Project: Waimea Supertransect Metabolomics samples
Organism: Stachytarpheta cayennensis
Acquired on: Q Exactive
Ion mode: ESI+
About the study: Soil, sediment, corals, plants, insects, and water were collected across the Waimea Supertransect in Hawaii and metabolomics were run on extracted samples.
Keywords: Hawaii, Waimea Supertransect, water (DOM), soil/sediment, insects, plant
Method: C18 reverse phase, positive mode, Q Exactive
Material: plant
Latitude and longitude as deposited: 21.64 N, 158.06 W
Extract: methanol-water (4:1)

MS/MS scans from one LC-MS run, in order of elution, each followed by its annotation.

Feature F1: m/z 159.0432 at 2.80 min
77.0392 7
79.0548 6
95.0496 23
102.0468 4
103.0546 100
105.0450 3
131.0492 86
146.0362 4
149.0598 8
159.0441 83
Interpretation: The ion is C10H7O2+. Confidence 1.00.
Annotated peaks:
77.0392 C6H5+ loss of C4H2O2
103.0546 C8H7+ loss of C2O2
131.0492 C9H7O+ loss of CO
159.0441 precursor
Chance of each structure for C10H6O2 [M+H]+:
1,4-Naphthoquinone, O=C1C=CC(=O)c2ccccc21, p=30%
1,2-Naphthoquinone, O=C1C=Cc2ccccc2C1=O, p=21%
3-methylideneindene-1,2-dione, C=C1C(=O)C(=O)c2ccccc21, p=3%
none of these, p=46%

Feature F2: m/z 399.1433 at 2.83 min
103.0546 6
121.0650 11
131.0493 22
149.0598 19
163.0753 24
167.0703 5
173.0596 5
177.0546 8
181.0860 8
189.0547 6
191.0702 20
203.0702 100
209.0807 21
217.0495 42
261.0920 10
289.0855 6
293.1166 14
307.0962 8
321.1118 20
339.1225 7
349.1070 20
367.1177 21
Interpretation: Ion formula probably C22H23O7+. Confidence 0.78.
Annotated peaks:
103.0546 C8H7+
121.0650 C8H9O+
131.0493 C9H7O+
149.0598 C9H9O2+
163.0753 C10H11O2+
167.0703 C9H11O3+
173.0596 C11H9O2+
177.0546 C10H9O3+
181.0860 C10H13O3+
189.0547 C11H9O3+
191.0702 C11H11O3+
203.0702 C12H11O3+
209.0807 C11H13O4+
217.0495 C12H9O4+
261.0920 C18H13O2+
289.0855 C19H13O3+
307.0962 C19H15O4+ loss of C3H8O3
321.1118 C20H17O4+ loss of C2H6O3
339.1225 C20H19O5+ loss of C2H4O2
349.1070 C21H17O5+ loss of CH6O2
367.1177 C21H19O6+ loss of CH4O

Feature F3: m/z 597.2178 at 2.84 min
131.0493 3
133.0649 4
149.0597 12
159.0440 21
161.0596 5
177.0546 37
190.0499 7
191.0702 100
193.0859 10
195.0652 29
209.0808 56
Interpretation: The ion is C28H37O14+. Confidence 0.98.
Annotated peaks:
149.0597 C9H9O2+
159.0440 C10H7O2+
161.0596 C10H9O2+
177.0546 C10H9O3+
191.0702 C11H11O3+
193.0859 C11H13O3+
195.0652 C10H11O4+
209.0808 C11H13O4+

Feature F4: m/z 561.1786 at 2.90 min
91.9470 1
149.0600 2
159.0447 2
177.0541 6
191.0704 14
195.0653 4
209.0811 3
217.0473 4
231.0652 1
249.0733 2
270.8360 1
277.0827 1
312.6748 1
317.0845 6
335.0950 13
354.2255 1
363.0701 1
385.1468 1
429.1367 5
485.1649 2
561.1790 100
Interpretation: C22H34NaO15+; most likely C22H34O15 as [M+Na]+. No structure assigned. This ion alone may not settle the call. Confidence 0.91.
Annotated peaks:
149.0600 C9H9O2+
159.0447 C10H7O2+
177.0541 C10H9O3+
191.0704 C11H11O3+
195.0653 C10H11O4+
209.0811 C11H13O4+
217.0473 C10H10NaO4+
231.0652 C13H11O4+
249.0733 C11H14NaO5+
317.0845 C11H18NaO9+
335.0950 C11H20NaO10+
385.1468 C16H26NaO9+
429.1367 C17H26NaO11+
561.1790 precursor

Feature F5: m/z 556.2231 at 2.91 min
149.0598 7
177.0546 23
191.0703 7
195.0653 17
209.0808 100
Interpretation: C22H38NO15+; most likely C22H34O15 as [M+NH4]+. No structure assigned. Class: Prenol lipids. Confidence 0.98.
Annotated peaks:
149.0598 C9H9O2+
177.0546 C10H9O3+
191.0703 C11H11O3+
195.0653 C10H11O4+
209.0808 C11H13O4+

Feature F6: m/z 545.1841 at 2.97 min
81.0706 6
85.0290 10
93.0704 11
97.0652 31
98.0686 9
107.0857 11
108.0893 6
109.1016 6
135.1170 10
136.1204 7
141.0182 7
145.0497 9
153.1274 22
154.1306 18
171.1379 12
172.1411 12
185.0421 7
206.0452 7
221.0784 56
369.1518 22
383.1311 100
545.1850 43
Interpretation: C22H34NaO14+; most likely C22H34O14 as [M+Na]+. No structure assigned. Confidence 0.99.
Annotated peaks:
81.0706 C6H9+
85.0290 C4H5O2+
93.0704 C7H9+
97.0652 C6H9O+
107.0857 C8H11+
109.1016 C8H13+
135.1170 C10H15+
141.0182 C6H5O4+
145.0497 C6H9O4+
153.1274 C10H17O+
171.1379 C10H19O2+
185.0421 C6H10NaO5+
221.0784 C10H14NaO4+
369.1518 C16H26NaO8+
383.1311 C16H24NaO9+
545.1850 precursor

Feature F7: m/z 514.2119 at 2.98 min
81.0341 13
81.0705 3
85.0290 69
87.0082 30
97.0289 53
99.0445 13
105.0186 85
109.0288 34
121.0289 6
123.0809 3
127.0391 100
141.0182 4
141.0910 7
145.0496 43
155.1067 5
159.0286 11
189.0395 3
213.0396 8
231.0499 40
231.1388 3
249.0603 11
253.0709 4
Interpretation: C20H36NO14+; most likely C20H32O14 as [M+NH4]+. No structure assigned. Confidence 0.96.
Annotated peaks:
81.0341 C5H5O+
85.0290 C4H5O2+
87.0082 C3H3O3+
97.0289 C5H5O2+
99.0445 C5H7O2+
105.0186 C3H5O4+
109.0288 C6H5O2+
121.0289 C7H5O2+
127.0391 C6H7O3+
141.0910 C8H13O2+
145.0496 C6H9O4+
155.1067 C9H15O2+
159.0286 C6H7O5+
213.0396 C9H9O6+
231.0499 C9H11O7+
249.0603 C9H13O8+
253.0709 C12H13O6+

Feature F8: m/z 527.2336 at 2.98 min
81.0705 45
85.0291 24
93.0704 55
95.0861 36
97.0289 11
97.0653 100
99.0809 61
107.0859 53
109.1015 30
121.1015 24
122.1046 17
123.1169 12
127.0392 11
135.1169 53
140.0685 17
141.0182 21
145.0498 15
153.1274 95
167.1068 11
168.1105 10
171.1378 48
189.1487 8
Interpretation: Formula only (level 4): C22H38O14, [M+H]+.
Annotated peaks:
81.0705 C6H9+
85.0291 C4H5O2+
93.0704 C7H9+
95.0861 C7H11+
97.0289 C5H5O2+
97.0653 C6H9O+
99.0809 C6H11O+
107.0859 C8H11+
109.1015 C8H13+
121.1015 C9H13+
123.1169 C9H15+
127.0392 C6H7O3+
135.1169 C10H15+
141.0182 C6H5O4+
145.0498 C6H9O4+
153.1274 C10H17O+
167.1068 C10H15O2+
171.1378 C10H19O2+
189.1487 C10H21O3+
